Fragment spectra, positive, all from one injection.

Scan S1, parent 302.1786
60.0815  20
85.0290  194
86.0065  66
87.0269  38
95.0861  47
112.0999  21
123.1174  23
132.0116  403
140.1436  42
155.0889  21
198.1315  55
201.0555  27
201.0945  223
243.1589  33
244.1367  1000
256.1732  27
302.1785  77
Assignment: Ion C15H28NO3S+, likely [M+H]+ of C15H27NO3S; structure open. Elutes at 244 s.
Annotated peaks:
302.1785: C15H28NO3S+ precursor
244.1367: C12H22NO2S+ loss of C3H6O
201.0945: C10H17O2S+
198.1315: C11H20NS+
140.1436: C9H18N+
132.0116: C4H6NO2S+
95.0861: C7H11+
86.0065: C3H4NS+
85.0290: C4H5O2+

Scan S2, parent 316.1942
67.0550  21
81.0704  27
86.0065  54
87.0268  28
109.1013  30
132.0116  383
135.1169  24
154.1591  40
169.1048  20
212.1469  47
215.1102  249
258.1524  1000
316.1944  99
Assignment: Ion C16H30NO3S+, likely [M+H]+ of C16H29NO3S; structure open. Elutes at 267 s.
Annotated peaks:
316.1944: C16H30NO3S+ precursor
258.1524: C13H24NO2S+ loss of C3H6O
215.1102: C11H19O2S+
212.1469: C12H22NS+
132.0116: C4H6NO2S+
86.0065: C3H4NS+

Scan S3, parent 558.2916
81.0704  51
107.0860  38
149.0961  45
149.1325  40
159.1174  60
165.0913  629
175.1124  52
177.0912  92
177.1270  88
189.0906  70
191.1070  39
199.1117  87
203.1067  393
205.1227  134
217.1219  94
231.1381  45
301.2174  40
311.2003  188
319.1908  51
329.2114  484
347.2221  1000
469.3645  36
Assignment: Ion C27H44NO11+, likely [M+NH4]+ of C27H40O11; structure open. Elutes at 281 s.
Annotated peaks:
347.2221: C21H31O4+
329.2114: C21H29O3+
319.1908: C19H27O4+
301.2174: C20H29O2+
231.1381: C15H19O2+
205.1227: C13H17O2+
203.1067: C13H15O2+
199.1117: C14H15O+
177.0912: C11H13O2+
175.1124: C12H15O+
165.0913: C10H13O2+
159.1174: C12H15+
149.0961: C10H13O+
81.0704: C6H9+

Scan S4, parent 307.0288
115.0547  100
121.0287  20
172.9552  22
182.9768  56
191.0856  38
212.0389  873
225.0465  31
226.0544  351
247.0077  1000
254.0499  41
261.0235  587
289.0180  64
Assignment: Ion C16H13Cl2O2+, likely [M+H]+ of C16H12Cl2O2; structure open. Elutes at 288 s.
Annotated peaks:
261.0235: C15H11Cl2+ loss of CH2O2
247.0077: C14H9Cl2+ loss of C2H4O2
226.0544: C15H11Cl+•
212.0389: C14H9Cl+•
182.9768: C9H5Cl2+
115.0547: C9H7+

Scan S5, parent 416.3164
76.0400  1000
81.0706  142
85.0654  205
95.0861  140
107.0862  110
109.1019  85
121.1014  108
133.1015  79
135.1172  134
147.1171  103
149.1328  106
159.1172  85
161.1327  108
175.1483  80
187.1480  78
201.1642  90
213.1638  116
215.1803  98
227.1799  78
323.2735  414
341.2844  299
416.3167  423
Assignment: The ion is C26H42NO3+. Likely class: Steroids and steroid derivatives. Elutes at 291 s.
Annotated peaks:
416.3167: C26H42NO3+ precursor
341.2844: C24H37O+ loss of C2H5NO2
323.2735: C24H35+ loss of C2H7NO3
227.1799: C17H23+
215.1803: C16H23+
213.1638: C16H21+
201.1642: C15H21+
187.1480: C14H19+
175.1483: C13H19+
161.1327: C12H17+
159.1172: C12H15+
149.1328: C11H17+
147.1171: C11H15+
135.1172: C10H15+
133.1015: C10H13+
121.1014: C9H13+
109.1019: C8H13+
107.0862: C8H11+
95.0861: C7H11+
85.0654: C5H9O+
81.0706: C6H9+
76.0400: C2H6NO2+

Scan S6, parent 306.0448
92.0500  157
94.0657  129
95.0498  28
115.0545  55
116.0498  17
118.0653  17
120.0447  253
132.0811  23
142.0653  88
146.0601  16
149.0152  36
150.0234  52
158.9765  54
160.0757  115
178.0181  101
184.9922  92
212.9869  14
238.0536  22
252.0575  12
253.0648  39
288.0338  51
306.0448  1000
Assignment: Ion C16H14Cl2NO+, likely [M+H]+ of C16H13Cl2NO; structure open. Elutes at 309 s.
Annotated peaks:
306.0448: C16H14Cl2NO+ precursor
252.0575: C16H11ClN+ loss of H3ClO
212.9869: C10H7Cl2O+ loss of C6H7N
184.9922: C9H7Cl2+
178.0181: C10H7ClO+•
160.0757: C10H10NO+
158.9765: C7H5Cl2+
150.0234: C9H7Cl+•
149.0152: C9H6Cl+
146.0601: C9H8NO+
142.0653: C10H8N+
132.0811: C9H10N+
120.0447: C7H6NO+
118.0653: C8H8N+
116.0498: C8H6N+
115.0545: C9H7+
95.0498: C6H7O+
94.0657: C6H8N+
92.0500: C6H6N+

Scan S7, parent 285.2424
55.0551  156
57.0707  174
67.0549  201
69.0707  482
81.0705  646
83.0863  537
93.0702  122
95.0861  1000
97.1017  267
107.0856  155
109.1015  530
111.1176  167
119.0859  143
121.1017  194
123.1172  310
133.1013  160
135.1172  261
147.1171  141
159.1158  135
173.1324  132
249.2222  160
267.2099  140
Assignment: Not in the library, but it fragments like FA 18:1;O2 offset by -30.0106 = -CH2O. That gives C17H32O3 ([M+H]+). The formula is firmer than the structure. Elutes at 399 s.
Annotated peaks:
249.2222: C17H29O+ loss of 2 H2O
147.1171: C11H15+
135.1172: C10H15+
123.1172: C9H15+
121.1017: C9H13+
119.0859: C9H11+
109.1015: C8H13+
107.0856: C8H11+
97.1017: C7H13+
95.0861: C7H11+
93.0702: C7H9+
83.0863: C6H11+
81.0705: C6H9+
69.0707: C5H9+
67.0549: C5H7+
57.0707: C4H9+
55.0551: C4H7+

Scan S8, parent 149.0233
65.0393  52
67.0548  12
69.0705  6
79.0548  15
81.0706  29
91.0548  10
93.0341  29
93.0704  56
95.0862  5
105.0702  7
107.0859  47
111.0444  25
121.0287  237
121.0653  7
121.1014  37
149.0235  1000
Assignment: The ion is C8H5O3+. Elutes at 421 s.
Annotated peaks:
149.0235: C8H5O3+ precursor
121.0287: C7H5O2+ loss of CO
93.0341: C6H5O+ loss of C2O2
65.0393: C5H5+ loss of C3O3

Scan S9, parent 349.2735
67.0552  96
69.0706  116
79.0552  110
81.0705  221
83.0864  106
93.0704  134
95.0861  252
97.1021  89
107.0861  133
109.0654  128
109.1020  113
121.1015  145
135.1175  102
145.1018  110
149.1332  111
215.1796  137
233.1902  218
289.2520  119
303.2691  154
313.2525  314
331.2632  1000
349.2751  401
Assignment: The ion is C22H37O3+. Elutes at 422 s.
Chance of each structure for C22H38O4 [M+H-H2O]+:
7-[2-(3-hydroxydec-1-enyl)-5-oxocyclopentyl]heptanoic acid, CCCCCCCC(O)C=CC1CCC(=O)C1CCCCCCC(=O)O (0.12)
CCCCCC(O)C=CC1CCC(=O)C1CCCCC(C)(C)CC(=O)O (0.08)
not listed (0.80)
Annotated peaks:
349.2751: C22H37O3+ precursor
331.2632: C22H35O2+ loss of H2O
303.2691: C21H35O+ loss of CH2O2
233.1902: C16H25O+
215.1796: C16H23+
149.1332: C11H17+
145.1018: C11H13+
135.1175: C10H15+
121.1015: C9H13+
109.1020: C8H13+
109.0654: C7H9O+
107.0861: C8H11+
97.1021: C7H13+
95.0861: C7H11+
93.0704: C7H9+
83.0864: C6H11+
81.0705: C6H9+
79.0552: C6H7+
69.0706: C5H9+
67.0552: C5H7+

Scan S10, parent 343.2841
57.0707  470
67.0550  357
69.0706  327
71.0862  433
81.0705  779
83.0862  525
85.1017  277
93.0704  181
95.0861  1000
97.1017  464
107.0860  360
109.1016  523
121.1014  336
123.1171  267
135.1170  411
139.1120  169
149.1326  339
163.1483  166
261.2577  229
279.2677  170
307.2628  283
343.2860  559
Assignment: Ion C20H39O4+, likely [M+H]+ of C20H38O4; structure open. Elutes at 434 s.
Chance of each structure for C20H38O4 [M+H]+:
Eicosanedioic acid, O=C(O)CCCCCCCCCCCCCCCCCCC(=O)O (0.42)
not listed (0.58)
Annotated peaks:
343.2860: C20H39O4+ precursor
261.2577: C19H33+ loss of CH6O4
163.1483: C12H19+
149.1326: C11H17+
139.1120: C9H15O+
135.1170: C10H15+
123.1171: C9H15+
121.1014: C9H13+
109.1016: C8H13+
107.0860: C8H11+
97.1017: C7H13+
95.0861: C7H11+
93.0704: C7H9+
85.1017: C6H13+
83.0862: C6H11+
81.0705: C6H9+
71.0862: C5H11+
69.0706: C5H9+
67.0550: C5H7+
57.0707: C4H9+

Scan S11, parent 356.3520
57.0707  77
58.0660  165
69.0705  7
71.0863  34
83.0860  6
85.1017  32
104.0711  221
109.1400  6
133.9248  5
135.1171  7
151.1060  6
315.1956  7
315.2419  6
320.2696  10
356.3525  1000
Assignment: The ion is C22H46NO2+. Elutes at 439 s.
Chance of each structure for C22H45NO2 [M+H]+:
carboxymethyl-dimethyl-octadecylazanium, CCCCCCCCCCCCCCCCCC[N+](C)(C)CC(=O)[O-] (0.45)
not listed (0.55)
Annotated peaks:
356.3525: C22H46NO2+ precursor
104.0711: C4H10NO2+
85.1017: C6H13+
71.0863: C5H11+
58.0660: C3H8N+
57.0707: C4H9+

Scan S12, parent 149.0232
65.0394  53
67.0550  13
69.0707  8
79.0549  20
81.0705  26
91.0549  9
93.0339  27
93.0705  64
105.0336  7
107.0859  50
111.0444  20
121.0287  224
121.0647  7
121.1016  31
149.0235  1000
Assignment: The ion is C8H5O3+. Elutes at 441 s.
Annotated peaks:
149.0235: C8H5O3+ precursor
121.0287: C7H5O2+ loss of CO
93.0339: C6H5O+ loss of C2O2
65.0394: C5H5+ loss of C3O3

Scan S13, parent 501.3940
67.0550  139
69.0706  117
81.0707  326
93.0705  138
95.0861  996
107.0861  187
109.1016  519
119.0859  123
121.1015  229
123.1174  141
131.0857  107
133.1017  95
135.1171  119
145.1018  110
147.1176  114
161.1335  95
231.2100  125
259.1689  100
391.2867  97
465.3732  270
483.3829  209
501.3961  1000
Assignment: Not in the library, but it fragments like Dipterocarpol (CC(C)=CCCC(C)(O)C1CCC2(C)C1CCC1C3(C)CCC(=O)C(C)(C)C3CCC12C) offset by +58.0055 = +C2H2O2. Formula C32H52O4, [M+H]+. Treat the relationship as a lead only. Elutes at 455 s.
Annotated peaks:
501.3961: C32H53O4+ precursor
465.3732: C32H49O2+ loss of 2 H2O
161.1335: C12H17+
147.1176: C11H15+
145.1018: C11H13+
135.1171: C10H15+
133.1017: C10H13+
131.0857: C10H11+
123.1174: C9H15+
121.1015: C9H13+
119.0859: C9H11+
109.1016: C8H13+
107.0861: C8H11+
95.0861: C7H11+
93.0705: C7H9+
81.0707: C6H9+
69.0706: C5H9+
67.0550: C5H7+

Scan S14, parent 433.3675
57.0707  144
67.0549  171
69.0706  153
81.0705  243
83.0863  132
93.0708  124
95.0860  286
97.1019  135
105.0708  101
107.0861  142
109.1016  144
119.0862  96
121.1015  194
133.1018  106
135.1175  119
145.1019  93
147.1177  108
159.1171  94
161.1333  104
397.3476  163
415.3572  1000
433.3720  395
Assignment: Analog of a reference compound (C=C(C)C1CCC2(C)C(CCC3C4(C)CCC(C)(C)C(O)C4CCC32C)C1(C)CCC(=O)O); mass difference -26.0157, -C2H2. Likely C28H48O3, observed as [M+H]+. The scaffold is a hypothesis. Elutes at 496 s.
Annotated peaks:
433.3720: C28H49O3+ precursor
415.3572: C28H47O2+ loss of H2O
397.3476: C28H45O+ loss of 2 H2O
147.1177: C11H15+
145.1019: C11H13+
135.1175: C10H15+
133.1018: C10H13+
121.1015: C9H13+
119.0862: C9H11+
109.1016: C8H13+
107.0861: C8H11+
105.0708: C8H9+
97.1019: C7H13+
95.0860: C7H11+
93.0708: C7H9+
83.0863: C6H11+
81.0705: C6H9+
69.0706: C5H9+
67.0549: C5H7+
57.0707: C4H9+

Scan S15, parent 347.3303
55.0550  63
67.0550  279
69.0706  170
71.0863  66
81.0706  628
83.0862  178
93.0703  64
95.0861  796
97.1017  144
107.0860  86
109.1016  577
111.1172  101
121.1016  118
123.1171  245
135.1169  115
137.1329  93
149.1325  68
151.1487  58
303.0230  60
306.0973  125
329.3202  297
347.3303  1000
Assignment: The ion is C24H43O+. Elutes at 531 s.
Annotated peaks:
347.3303: C24H43O+ precursor
151.1487: C11H19+
149.1325: C11H17+
137.1329: C10H17+
135.1169: C10H15+
123.1171: C9H15+
121.1016: C9H13+
111.1172: C8H15+
109.1016: C8H13+
107.0860: C8H11+
97.1017: C7H13+
95.0861: C7H11+
93.0703: C7H9+
83.0862: C6H11+
81.0706: C6H9+
71.0863: C5H11+
69.0706: C5H9+
67.0550: C5H7+
55.0550: C4H7+

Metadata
Source: Homo sapiens
Mass spectrometer: Q Exactive
Material: blood plasma
Clinical group: healthy
Method: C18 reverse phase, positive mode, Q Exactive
Extract: methanol-water (4:1)
Title: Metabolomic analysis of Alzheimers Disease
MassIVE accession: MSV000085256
